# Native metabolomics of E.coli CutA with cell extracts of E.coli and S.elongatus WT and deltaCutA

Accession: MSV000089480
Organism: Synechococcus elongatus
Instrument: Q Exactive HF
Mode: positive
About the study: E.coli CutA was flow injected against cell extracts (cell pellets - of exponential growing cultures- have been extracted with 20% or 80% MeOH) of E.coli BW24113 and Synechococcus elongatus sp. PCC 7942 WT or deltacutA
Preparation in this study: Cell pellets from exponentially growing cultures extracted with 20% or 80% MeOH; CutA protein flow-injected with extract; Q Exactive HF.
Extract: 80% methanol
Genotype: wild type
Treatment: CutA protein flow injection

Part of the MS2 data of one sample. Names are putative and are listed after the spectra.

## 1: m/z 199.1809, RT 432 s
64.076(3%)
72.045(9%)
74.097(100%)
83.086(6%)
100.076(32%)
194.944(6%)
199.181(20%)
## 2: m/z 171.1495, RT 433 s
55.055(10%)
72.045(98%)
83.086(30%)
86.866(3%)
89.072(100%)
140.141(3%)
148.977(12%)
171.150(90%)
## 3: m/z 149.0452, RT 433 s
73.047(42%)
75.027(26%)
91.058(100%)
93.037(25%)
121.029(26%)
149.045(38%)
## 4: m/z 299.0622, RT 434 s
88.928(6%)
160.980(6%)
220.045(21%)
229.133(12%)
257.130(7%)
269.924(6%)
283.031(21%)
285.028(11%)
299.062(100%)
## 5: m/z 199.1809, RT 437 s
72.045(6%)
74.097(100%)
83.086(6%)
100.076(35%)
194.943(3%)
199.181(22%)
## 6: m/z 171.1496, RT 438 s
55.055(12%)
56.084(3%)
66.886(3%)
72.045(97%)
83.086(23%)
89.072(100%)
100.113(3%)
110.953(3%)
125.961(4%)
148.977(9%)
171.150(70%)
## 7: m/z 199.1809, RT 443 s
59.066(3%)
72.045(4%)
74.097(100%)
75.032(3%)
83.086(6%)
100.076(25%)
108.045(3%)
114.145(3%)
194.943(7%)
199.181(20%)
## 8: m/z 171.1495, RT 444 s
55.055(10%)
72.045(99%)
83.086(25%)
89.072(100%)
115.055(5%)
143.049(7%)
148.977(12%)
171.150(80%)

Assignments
1 (199.1809): C11H23N2O+; most likely C11H22N2O as [M+H]+. No structure assigned. Class: Organic carbonic acids and derivatives.
Structure candidates for C11H22N2O [M+H]+, most likely first: 3-cyclohexyl-1,1-diethylurea, CCN(CC)C(=O)NC1CCCCC1: 20% | something else: 80%
Fragment ions: m/z 72.045 C3H6NO+ | m/z 74.097 C4H12N+ | m/z 83.086 C6H11+ | m/z 100.076 C5H10NO+ loss of C6H13N | m/z 199.181 C11H23N2O+ precursor
2 (171.1495): C9H19N2O+; most likely C9H18N2O as [M+H]+. No structure assigned.
Structure candidates for C9H18N2O [M+H]+, most likely first: 3-Cyclohexyl-1,1-dimethylurea, CN(C)C(=O)NC1CCCCC1: 28% | something else: 72%
Fragment ions: m/z 55.055 C4H7+ | m/z 72.045 C3H6NO+ loss of C6H13N | m/z 83.086 C6H11+ loss of C3H8N2O | m/z 89.072 C3H9N2O+ loss of C6H10 | m/z 171.150 C9H19N2O+ precursor
3 (149.0452): Not annotated.
4 (299.0622): Unknown.
5 (199.1809): C11H23N2O+; most likely C11H22N2O as [M+H]+. No structure assigned. Class: Organic carbonic acids and derivatives.
Structure candidates for C11H22N2O [M+H]+, most likely first: 3-cyclohexyl-1,1-diethylurea, CCN(CC)C(=O)NC1CCCCC1: 20% | something else: 80%
Fragment ions: m/z 72.045 C3H6NO+ | m/z 74.097 C4H12N+ | m/z 83.086 C6H11+ | m/z 100.076 C5H10NO+ loss of C6H13N | m/z 199.181 C11H23N2O+ precursor
6 (171.1496): C9H19N2O+; most likely C9H18N2O as [M+H]+. No structure assigned.
Structure candidates for C9H18N2O [M+H]+, most likely first: 3-Cyclohexyl-1,1-dimethylurea, CN(C)C(=O)NC1CCCCC1: 28% | something else: 72%
Fragment ions: m/z 55.055 C4H7+ | m/z 72.045 C3H6NO+ loss of C6H13N | m/z 83.086 C6H11+ loss of C3H8N2O | m/z 89.072 C3H9N2O+ loss of C6H10 | m/z 171.150 C9H19N2O+ precursor
7 (199.1809): C11H23N2O+; most likely C11H22N2O as [M+H]+. No structure assigned.
Structure candidates for C11H22N2O [M+H]+, most likely first: 3-cyclohexyl-1,1-diethylurea, CCN(CC)C(=O)NC1CCCCC1: 20% | something else: 80%
Fragment ions: m/z 74.097 C4H12N+ | m/z 83.086 C6H11+ | m/z 100.076 C5H10NO+ loss of C6H13N | m/z 199.181 C11H23N2O+ precursor
8 (171.1495): C9H19N2O+; most likely C9H18N2O as [M+H]+. No structure assigned.
Structure candidates for C9H18N2O [M+H]+, most likely first: 3-Cyclohexyl-1,1-dimethylurea, CN(C)C(=O)NC1CCCCC1: 28% | something else: 72%
Fragment ions: m/z 55.055 C4H7+ | m/z 72.045 C3H6NO+ loss of C6H13N | m/z 83.086 C6H11+ loss of C3H8N2O | m/z 89.072 C3H9N2O+ loss of C6H10 | m/z 171.150 C9H19N2O+ precursor
